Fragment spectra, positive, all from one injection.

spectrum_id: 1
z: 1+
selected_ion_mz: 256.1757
239.149,78 = C10H23O6+
195.123,5 = C8H19O5+ (*OCCOCCOCCOCCO)
177.112,9 = C8H17O4+ (*CCOCCOCCOCCO)
151.097,7 = C6H15O4+ (*OCCOCCOCCO)
133.086,72 = C6H13O3+ (*CCOCCOCCO)
89.060,100 = C4H9O2+ (*CCOCCO)
END
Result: pentaethylene glycol, OCCOCCOCCOCCOCCO; C10H22O6, [M+NH4]+. No standard was run. Class: Organooxygen compounds. RT 44 s.
Structure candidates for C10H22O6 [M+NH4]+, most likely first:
  pentaethylene glycol, OCCOCCOCCOCCOCCO (91%)
  not listed (9%)

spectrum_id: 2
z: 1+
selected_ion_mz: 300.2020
283.175,52 = C12H27O7+
239.149,3
195.123,4
177.112,19
133.086,62 = C6H13O3+ (*CCOCCOCCO)
89.060,100 = C4H9O2+ (*CCOCCO)
87.044,4 = C4H7O2+
END
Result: Hexaethylene glycol, OCCOCCOCCOCCOCCOCCO; C12H26O7, [M+NH4]+. No standard was run. Class: Organooxygen compounds. RT 55 s.
Structure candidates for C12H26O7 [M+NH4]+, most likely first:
  Hexaethylene glycol, OCCOCCOCCOCCOCCOCCO (95%)
  not listed (5%)

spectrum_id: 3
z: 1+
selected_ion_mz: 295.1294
295.131,100 = C14H19N2O5+ precursor
278.105,6
277.155,10
277.119,29 = C14H17N2O4+
277.083,7
263.139,2
263.104,3 = C13H15N2O4+
260.093,2
259.109,5 = C14H15N2O3+
251.138,3
251.103,4 = C12H15N2O4+
250.106,3
249.123,8 = C13H17N2O3+
249.088,2
235.108,4 = C12H15N2O3+
234.113,3 = C13H16NO3+
233.129,4 = C13H17N2O2+
232.097,3 = C13H14NO3+
231.114,4
217.098,2 = C12H13N2O2+
204.102,2 = C12H14NO2+
188.107,2 = C12H14NO+
161.108,2 = C10H13N2+
127.039,2 = C6H7O3+
123.080,2 = C8H11O+
110.060,3 = C6H8NO+
97.028,2 = C5H5O2+
85.029,2 = C4H5O2+
END
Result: Composition C14H19N2O5+; not identified further. RT 46 s.

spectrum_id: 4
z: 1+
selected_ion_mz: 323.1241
323.124,100 = C15H19N2O6+ precursor
306.141,4
306.097,8 = C15H16NO6+
305.150,17
305.114,34 = C15H17N2O5+
305.076,3
291.134,4
291.098,9 = C14H15N2O5+
288.086,3 = C15H14NO5+
287.139,3
287.103,14 = C15H15N2O4+
279.135,5 = C14H19N2O4+
278.100,3
277.155,3
277.118,12 = C14H17N2O4+
273.123,3
273.087,5 = C14H13N2O4+
263.103,6 = C13H15N2O4+
262.108,3 = C14H16NO4+
261.124,5 = C14H17N2O3+
260.091,4
259.107,4
239.988,5
234.112,3 = C13H16NO3+
232.097,3 = C13H14NO3+
216.103,3 = C13H14NO2+
166.098,3
122.060,3 = C7H8NO+
END
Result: Composition C15H19N2O6+; not identified further. RT 44 s.

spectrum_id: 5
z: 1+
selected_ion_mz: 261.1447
243.134,55 = C11H19N2O4+
243.112,8
225.124,8 = C11H17N2O3+
219.134,100 = C9H19N2O4+
217.133,10
202.108,8 = C9H16NO4+
201.123,70 = C9H17N2O3+
184.097,8 = C9H14NO3+
183.113,13 = C9H15N2O2+
181.098,40 = C9H13N2O2+
163.087,23 = C9H11N2O+
155.118,6 = C8H15N2O+
152.071,14 = C8H10NO2+
140.071,25 = C7H10NO2+
139.087,83 = C7H11N2O+
126.055,9 = C6H8NO2+
125.071,6 = C6H9N2O+
125.060,8 = C7H9O2+
124.076,8 = C7H10NO+
113.060,7 = C6H9O2+
112.076,8 = C6H10NO+
111.044,7 = C6H7O2+
110.060,7 = C6H8NO+
99.044,9 = C5H7O2+
95.049,11 = C6H7O+
86.097,7 = C5H12N+
84.044,7 = C4H6NO+
83.049,8 = C5H7O+
END
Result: Likely formula C11H20N2O5 ([M+H]+, ion C11H21N2O5+). RT 59 s.
Structure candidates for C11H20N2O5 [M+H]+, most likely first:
  pochonicine, CC(=O)NCC1C(O)C(O)C2C(O)CC(CO)N12 (11%)
  not listed (89%)

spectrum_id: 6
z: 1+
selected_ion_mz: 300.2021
283.175,55 = C12H27O7+
239.149,4 = C10H23O6+ (*OCCOCCOCCOCCOCCO)
195.123,5 = C8H19O5+ (*OCCOCCOCCOCCO)
177.112,15
159.083,10
133.086,62 = C6H13O3+ (*CCOCCOCCO)
133.050,8 = C5H9O4+
115.056,8
115.039,6 = C5H7O3+
97.029,5 = C5H5O2+
89.060,100 = C4H9O2+ (*CCOCCO)
85.029,4 = C4H5O2+
END
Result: Hexaethylene glycol, OCCOCCOCCOCCOCCOCCO; C12H26O7, [M+NH4]+. No standard was run. Class: Organooxygen compounds. RT 50 s.
Structure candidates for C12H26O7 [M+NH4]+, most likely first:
  Hexaethylene glycol, OCCOCCOCCOCCOCCOCCO (92%)
  not listed (8%)

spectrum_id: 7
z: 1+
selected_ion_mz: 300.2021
283.175,52 = C12H27O7+
239.149,4
195.123,4
177.112,17
159.082,6
133.086,64 = C6H13O3+ (*CCOCCOCCO)
115.056,6
89.060,100 = C4H9O2+ (*CCOCCO)
END
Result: Hexaethylene glycol, OCCOCCOCCOCCOCCOCCO; C12H26O7, [M+NH4]+. No standard was run. Class: Organooxygen compounds. RT 44 s.
Structure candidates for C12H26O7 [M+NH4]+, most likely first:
  Hexaethylene glycol, OCCOCCOCCOCCOCCOCCO (94%)
  not listed (6%)

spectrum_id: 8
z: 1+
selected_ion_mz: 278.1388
278.140,100 = C15H20NO4+ precursor
261.124,2
260.130,3
260.093,2
243.087,2
234.113,1 = C13H16NO3+
232.134,1 = C14H18NO2+
232.097,1 = C13H14NO3+
225.075,2
218.118,1 = C13H16NO2+
216.139,1 = C14H18NO+
214.124,1 = C14H16NO+
168.066,2 = C8H10NO3+
165.055,1 = C9H9O3+
158.081,5 = C7H12NO3+
156.066,1 = C7H10NO3+
153.055,1 = C8H9O3+
151.075,1 = C9H11O2+
140.071,1 = C7H10NO2+
138.055,1 = C7H8NO2+
126.055,1 = C6H8NO2+
124.076,1 = C7H10NO+
113.059,1 = C6H9O2+
110.060,1 = C6H8NO+
101.041,1
99.044,1 = C5H7O2+
95.049,1 = C6H7O+
83.049,1 = C5H7O+
END
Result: Composition C15H20NO4+; not identified further. RT 59 s.

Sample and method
Source given for the study: environmental samples
MS platform: Q Exactive
Study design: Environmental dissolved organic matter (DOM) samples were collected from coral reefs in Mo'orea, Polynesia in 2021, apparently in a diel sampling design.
Setting: coral reef
Material: reef water dissolved organic matter
Dataset: Moorea2021 Diel PearlJam Recharge
